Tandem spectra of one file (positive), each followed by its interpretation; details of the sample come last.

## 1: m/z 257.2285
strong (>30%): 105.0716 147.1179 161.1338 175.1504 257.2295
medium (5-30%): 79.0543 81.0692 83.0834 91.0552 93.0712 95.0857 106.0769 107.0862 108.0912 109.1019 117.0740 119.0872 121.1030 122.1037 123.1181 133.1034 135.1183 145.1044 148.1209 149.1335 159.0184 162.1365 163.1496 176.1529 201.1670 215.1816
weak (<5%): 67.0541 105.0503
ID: Ion formula C19H29+; adduct and structure open. Class: Steroids and steroid derivatives. RT = 285 s.
Assigned peaks: m/z 257.2295 C19H29+ precursor | m/z 215.1816 C16H23+ (loss of C3H6) | m/z 201.1670 C15H21+ (loss of C4H8) | m/z 175.1504 C13H19+ (loss of C6H10) | m/z 163.1496 C12H19+ (loss of C7H10) | m/z 161.1338 C12H17+ (loss of C7H12) | m/z 149.1335 C11H17+ (loss of C8H12) | m/z 147.1179 C11H15+ (loss of C8H14) | m/z 135.1183 C10H15+ (loss of C9H14) | m/z 133.1034 C10H13+ (loss of C9H16) | m/z 123.1181 C9H15+ (loss of C10H14) | m/z 121.1030 C9H13+ (loss of C10H16) | m/z 119.0872 C9H11+ (loss of C10H18) | m/z 109.1019 C8H13+ (loss of C11H16) | m/z 107.0862 C8H11+ (loss of C11H18) | m/z 105.0716 C8H9+ (loss of C11H20) | m/z 95.0857 C7H11+ (loss of C12H18) | m/z 93.0712 C7H9+ (loss of C12H20) | m/z 91.0552 C7H7+ (loss of C12H22) | m/z 81.0692 C6H9+ (loss of C13H20) | m/z 79.0543 C6H7+ (loss of C13H22) | m/z 67.0541 C5H7+ (loss of C14H22)
Possible structures (probability): Androstane-3,17-diol, CC12CCC3C(CCC4CC(O)CCC43C)C1CCC2O as [M+H-2H2O]+ 0.17 | CC12CCCC1C1CC=C3CC(O)CCC3(C)C1CC2 as [M+H-H2O]+ 0.09 | CC12CCCC=C1CCC1C2CCC2(C)C(O)CCC12 as [M+H-H2O]+ 0.09 | none of these 0.65

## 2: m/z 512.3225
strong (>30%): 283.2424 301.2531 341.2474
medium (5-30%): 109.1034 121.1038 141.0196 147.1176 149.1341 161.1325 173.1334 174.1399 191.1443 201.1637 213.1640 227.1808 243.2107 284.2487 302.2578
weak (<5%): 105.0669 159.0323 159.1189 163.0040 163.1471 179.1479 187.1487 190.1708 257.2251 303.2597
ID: Likely formula C27H42O8 ([M+NH4]+, ion C27H46NO8+). Class: Steroids and steroid derivatives. RT = 334 s.
Assigned peaks: m/z 301.2531 C21H33O+ | m/z 283.2424 C21H31+ | m/z 243.2107 C18H27+ | m/z 227.1808 C17H23+ | m/z 213.1640 C16H21+ | m/z 201.1637 C15H21+ | m/z 191.1443 C13H19O+ | m/z 173.1334 C13H17+ | m/z 161.1325 C12H17+ | m/z 149.1341 C11H17+ | m/z 147.1176 C11H15+ | m/z 141.0196 C6H5O4+ | m/z 109.1034 C8H13+
Possible structures for C27H42O8 [M+NH4]+ (probability): CC(=O)C1CCC2C3CCC4CC(OC5OC(C(=O)O)C(O)C(O)C5O)CCC4(C)C3CCC12C (in silico) 0.18 | none of these 0.82

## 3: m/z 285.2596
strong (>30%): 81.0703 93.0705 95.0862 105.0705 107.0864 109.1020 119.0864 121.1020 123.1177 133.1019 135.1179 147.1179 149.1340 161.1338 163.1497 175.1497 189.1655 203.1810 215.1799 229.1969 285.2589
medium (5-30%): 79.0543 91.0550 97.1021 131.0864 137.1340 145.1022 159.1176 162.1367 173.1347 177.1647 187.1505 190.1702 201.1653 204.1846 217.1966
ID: Ion formula C21H33+; adduct and structure open. Class: Steroids and steroid derivatives. RT = 304 s.
Assigned peaks: m/z 285.2589 C21H33+ precursor | m/z 229.1969 C17H25+ (loss of C4H8) | m/z 217.1966 C16H25+ (loss of C5H8) | m/z 215.1799 C16H23+ (loss of C5H10) | m/z 203.1810 C15H23+ (loss of C6H10) | m/z 201.1653 C15H21+ (loss of C6H12) | m/z 189.1655 C14H21+ (loss of C7H12) | m/z 187.1505 C14H19+ (loss of C7H14) | m/z 177.1647 C13H21+ (loss of C8H12) | m/z 175.1497 C13H19+ (loss of C8H14) | m/z 173.1347 C13H17+ (loss of C8H16) | m/z 163.1497 C12H19+ (loss of C9H14) | m/z 161.1338 C12H17+ (loss of C9H16) | m/z 159.1176 C12H15+ (loss of C9H18) | m/z 149.1340 C11H17+ (loss of C10H16) | m/z 147.1179 C11H15+ (loss of C10H18) | m/z 145.1022 C11H13+ (loss of C10H20) | m/z 137.1340 C10H17+ (loss of C11H16) | m/z 135.1179 C10H15+ (loss of C11H18) | m/z 133.1019 C10H13+ (loss of C11H20) | m/z 131.0864 C10H11+ (loss of C11H22) | m/z 123.1177 C9H15+ (loss of C12H18) | m/z 121.1020 C9H13+ (loss of C12H20) | m/z 119.0864 C9H11+ (loss of C12H22) | m/z 109.1020 C8H13+ (loss of C13H20) | m/z 107.0864 C8H11+ (loss of C13H22) | m/z 105.0705 C8H9+ (loss of C13H24) | m/z 97.1021 C7H13+ (loss of C14H20) | m/z 95.0862 C7H11+ (loss of C14H22) | m/z 93.0705 C7H9+ (loss of C14H24) | m/z 91.0550 C7H7+ (loss of C14H26) | m/z 81.0703 C6H9+ | m/z 79.0543 C6H7+
Possible structures (probability): pregnanediol, CC(O)C1CCC2C3CCC4CC(O)CCC4(C)C3CCC12C as [M+H-2H2O]+ 0.45 | 5alpha-pregnene-3beta-ol, C=CC1CCC2C3CCC4CC(O)CCC4(C)C3CCC12C as [M+H-H2O]+ 0.04 | none of these 0.51

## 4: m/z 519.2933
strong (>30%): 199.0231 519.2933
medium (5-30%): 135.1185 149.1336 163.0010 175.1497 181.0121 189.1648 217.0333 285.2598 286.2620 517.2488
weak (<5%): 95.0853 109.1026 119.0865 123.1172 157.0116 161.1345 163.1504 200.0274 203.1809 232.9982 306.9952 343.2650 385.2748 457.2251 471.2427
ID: Ion formula C27H44NaO8+; adduct and structure open. Class: Steroids and steroid derivatives. RT = 305 s.
Assigned peaks: m/z 519.2933 C27H44NaO8+ precursor | m/z 217.0333 C6H10NaO7+ | m/z 203.1809 C15H23+ | m/z 199.0231 C6H8NaO6+ | m/z 189.1648 C14H21+ | m/z 181.0121 C6H6NaO5+ | m/z 175.1497 C13H19+ | m/z 163.1504 C12H19+ | m/z 163.0010 C6H4NaO4+ | m/z 157.0116 C4H6NaO5+ | m/z 149.1336 C11H17+ | m/z 135.1185 C10H15+

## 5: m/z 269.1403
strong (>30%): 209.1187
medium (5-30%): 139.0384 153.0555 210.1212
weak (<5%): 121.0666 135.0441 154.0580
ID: Likely formula C14H20O5 ([M+H]+, ion C14H21O5+). RT = 286 s.
Assigned peaks: m/z 209.1187 C12H17O3+ (loss of C2H4O2) | m/z 153.0555 C8H9O3+ (loss of C6H12O2) | m/z 139.0384 C7H7O3+ (loss of C7H14O2)
Possible structures for C14H20O5 [M+H]+ (probability): CCCCCc1oc(CCC(=O)O)c(C(=O)O)c1C 0.59 | none of these 0.41

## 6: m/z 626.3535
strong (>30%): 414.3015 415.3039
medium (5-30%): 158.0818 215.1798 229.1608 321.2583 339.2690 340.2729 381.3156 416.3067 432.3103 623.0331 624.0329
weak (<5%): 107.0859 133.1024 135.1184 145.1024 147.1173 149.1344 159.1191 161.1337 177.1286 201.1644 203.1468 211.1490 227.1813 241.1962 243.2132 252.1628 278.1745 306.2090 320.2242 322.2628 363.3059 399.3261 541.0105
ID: Likely formula C32H51NO11 ([M+H]+, ion C32H52NO11+). Class: Steroids and steroid derivatives. RT = 289 s.
Assigned peaks: m/z 414.3015 C26H40NO3+ | m/z 381.3156 C27H41O+ | m/z 339.2690 C24H35O+ | m/z 321.2583 C24H33+ | m/z 229.1608 C16H21O+ | m/z 215.1798 C16H23+ | m/z 201.1644 C15H21+ | m/z 158.0818 C7H12NO3+
Possible structures for C32H51NO11 [M+H]+ (probability): Glycochenodeoxycholic acid 3-glucuronide, CC(CCC(=O)NCC(=O)O)C1CCC2C3C(O)CC4CC(OC5OC(C(=O)O)C(O)C(O)C5O)CCC4(C)C3CCC12C 0.23 | CC(CCC(=O)NCC(=O)O)C1CCC2C3CCC4CC(OC5OC(C(=O)O)C(O)C(O)C5O)CCC4(C)C3CC(O)C12C (in silico) 0.13 | none of these 0.64

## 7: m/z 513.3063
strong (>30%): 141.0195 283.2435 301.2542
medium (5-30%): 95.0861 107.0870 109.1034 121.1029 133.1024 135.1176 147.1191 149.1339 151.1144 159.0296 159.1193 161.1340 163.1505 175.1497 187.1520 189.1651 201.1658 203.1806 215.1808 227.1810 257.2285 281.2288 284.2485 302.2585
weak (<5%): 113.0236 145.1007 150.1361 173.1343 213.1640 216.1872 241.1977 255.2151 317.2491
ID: Likely formula C27H44O9 ([M+H]+, ion C27H45O9+). Class: Steroids and steroid derivatives. RT = 286 s.
Assigned peaks: m/z 317.2491 C21H33O2+ (loss of C6H12O7) | m/z 301.2542 C21H33O+ | m/z 283.2435 C21H31+ | m/z 281.2288 C21H29+ | m/z 257.2285 C19H29+ | m/z 255.2151 C19H27+ | m/z 241.1977 C18H25+ | m/z 227.1810 C17H23+ | m/z 215.1808 C16H23+ | m/z 213.1640 C16H21+ | m/z 203.1806 C15H23+ | m/z 201.1658 C15H21+ | m/z 189.1651 C14H21+ | m/z 175.1497 C13H19+ | m/z 173.1343 C13H17+ | m/z 163.1505 C12H19+ | m/z 161.1340 C12H17+ | m/z 159.1193 C12H15+ | m/z 159.0296 C6H7O5+ | m/z 151.1144 C10H15O+ | m/z 149.1339 C11H17+ | m/z 147.1191 C11H15+ | m/z 141.0195 C6H5O4+ | m/z 135.1176 C10H15+ | m/z 133.1024 C10H13+ | m/z 121.1029 C9H13+ | m/z 109.1034 C8H13+ | m/z 107.0870 C8H11+ | m/z 95.0861 C7H11+

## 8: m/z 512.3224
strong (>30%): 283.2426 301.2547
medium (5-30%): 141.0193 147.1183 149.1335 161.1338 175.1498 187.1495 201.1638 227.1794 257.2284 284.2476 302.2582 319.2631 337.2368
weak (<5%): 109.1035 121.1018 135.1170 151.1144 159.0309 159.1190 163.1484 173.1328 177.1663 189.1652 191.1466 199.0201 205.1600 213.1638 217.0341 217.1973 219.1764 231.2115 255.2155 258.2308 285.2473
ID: Likely formula C27H42O8 ([M+NH4]+, ion C27H46NO8+). Class: Steroids and steroid derivatives. RT = 313 s.
Assigned peaks: m/z 337.2368 C20H33O4+ (loss of C7H13NO4) | m/z 319.2631 C21H35O2+ (loss of C6H11NO6) | m/z 301.2547 C21H33O+ | m/z 283.2426 C21H31+ | m/z 257.2284 C19H29+ | m/z 227.1794 C17H23+ | m/z 219.1764 C15H23O+ | m/z 205.1600 C14H21O+ | m/z 201.1638 C15H21+ | m/z 189.1652 C14H21+ | m/z 187.1495 C14H19+ | m/z 177.1663 C13H21+ | m/z 175.1498 C13H19+ | m/z 163.1484 C12H19+ | m/z 161.1338 C12H17+ | m/z 149.1335 C11H17+ | m/z 147.1183 C11H15+ | m/z 141.0193 C6H5O4+ | m/z 135.1170 C10H15+ | m/z 109.1035 C8H13+
Possible structures for C27H42O8 [M+NH4]+ (probability): CC(=O)C1CCC2C3CCC4CC(OC5OC(C(=O)O)C(O)C(O)C5O)CCC4(C)C3CCC12C (in silico) 0.19 | none of these 0.81

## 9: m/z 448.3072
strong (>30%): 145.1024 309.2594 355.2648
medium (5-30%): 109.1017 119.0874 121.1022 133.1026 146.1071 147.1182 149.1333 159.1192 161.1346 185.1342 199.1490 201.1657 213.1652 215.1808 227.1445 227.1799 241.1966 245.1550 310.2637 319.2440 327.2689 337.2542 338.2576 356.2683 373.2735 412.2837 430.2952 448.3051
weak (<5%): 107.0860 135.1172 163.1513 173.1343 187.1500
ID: Ion formula C26H42NO5+; adduct and structure open. Class: Steroids and steroid derivatives. RT = 304 s.
Assigned peaks: m/z 448.3051 C26H42NO5+ precursor | m/z 430.2952 C26H40NO4+ (loss of H2O) | m/z 412.2837 C26H38NO3+ (loss of 2 H2O) | m/z 373.2735 C24H37O3+ (loss of C2H5NO2) | m/z 355.2648 C24H35O2+ (loss of C2H7NO3) | m/z 337.2542 C24H33O+ (loss of C2H9NO4) | m/z 327.2689 C23H35O+ (loss of C3H7NO4) | m/z 319.2440 C24H31+ (loss of C2H11NO5) | m/z 309.2594 C23H33+ (loss of C3H9NO5) | m/z 245.1550 C16H21O2+ | m/z 241.1966 C18H25+ | m/z 227.1799 C17H23+ | m/z 227.1445 C16H19O+ | m/z 215.1808 C16H23+ | m/z 213.1652 C16H21+ | m/z 201.1657 C15H21+ | m/z 199.1490 C15H19+ | m/z 187.1500 C14H19+ | m/z 185.1342 C14H17+ | m/z 173.1343 C13H17+ | m/z 161.1346 C12H17+ | m/z 159.1192 C12H15+ | m/z 149.1333 C11H17+ | m/z 147.1182 C11H15+ | m/z 145.1024 C11H13+ | m/z 135.1172 C10H15+ | m/z 133.1026 C10H13+ | m/z 121.1022 C9H13+ | m/z 119.0874 C9H11+ | m/z 109.1017 C8H13+ | m/z 107.0860 C8H11+

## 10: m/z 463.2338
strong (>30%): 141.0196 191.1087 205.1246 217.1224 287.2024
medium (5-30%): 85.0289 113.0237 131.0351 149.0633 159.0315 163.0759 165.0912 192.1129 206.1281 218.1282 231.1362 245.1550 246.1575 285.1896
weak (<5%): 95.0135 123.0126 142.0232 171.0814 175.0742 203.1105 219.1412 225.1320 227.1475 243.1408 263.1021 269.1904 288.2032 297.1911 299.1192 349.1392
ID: Ion formula C25H35O8+; adduct and structure open. RT = 327 s.
Assigned peaks: m/z 287.2024 C19H27O2+ (loss of C6H8O6) | m/z 285.1896 C19H25O2+ (loss of C6H10O6) | m/z 245.1550 C16H21O2+ | m/z 243.1408 C16H19O2+ | m/z 219.1412 C14H19O2+ | m/z 217.1224 C14H17O2+ | m/z 205.1246 C13H17O2+ | m/z 191.1087 C12H15O2+ | m/z 165.0912 C10H13O2+ | m/z 163.0759 C10H11O2+ | m/z 159.0315 C6H7O5+ | m/z 141.0196 C6H5O4+ | m/z 131.0351 C5H7O4+ | m/z 113.0237 C5H5O3+ | m/z 95.0135 C5H3O2+ | m/z 85.0289 C4H5O2+

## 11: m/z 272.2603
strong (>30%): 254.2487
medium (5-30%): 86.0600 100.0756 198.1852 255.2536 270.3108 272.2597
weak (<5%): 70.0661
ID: Likely formula C16H33NO2 ([M+H]+, ion C16H34NO2+). RT = 323 s.
Assigned peaks: m/z 272.2597 C16H34NO2+ precursor | m/z 254.2487 C16H32NO+ (loss of H2O) | m/z 198.1852 C12H24NO+ (loss of C4H10O) | m/z 100.0756 C5H10NO+ (loss of C11H24O) | m/z 86.0600 C4H8NO+ (loss of C12H26O) | m/z 70.0661 C4H8N+
Possible structures for C16H33NO2 [M+H]+ (probability): CCCCCCCCCCCCN1CCOC(O)C1 (in silico) 0.11 | none of these 0.89

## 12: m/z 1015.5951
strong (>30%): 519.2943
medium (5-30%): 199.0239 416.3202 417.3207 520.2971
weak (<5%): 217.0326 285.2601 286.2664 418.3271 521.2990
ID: Ion formula C54H88NaO16+; adduct and structure open. Class: Steroids and steroid derivatives. RT = 307 s

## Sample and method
Sample origin: Homo sapiens
Acquired on: maXis
Study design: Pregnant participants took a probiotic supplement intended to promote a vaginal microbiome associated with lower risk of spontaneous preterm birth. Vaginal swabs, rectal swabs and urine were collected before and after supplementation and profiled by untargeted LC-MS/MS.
Treatment: after probiotic supplement
Material: urine
Method: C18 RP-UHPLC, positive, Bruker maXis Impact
Clinical group: pregnant
Data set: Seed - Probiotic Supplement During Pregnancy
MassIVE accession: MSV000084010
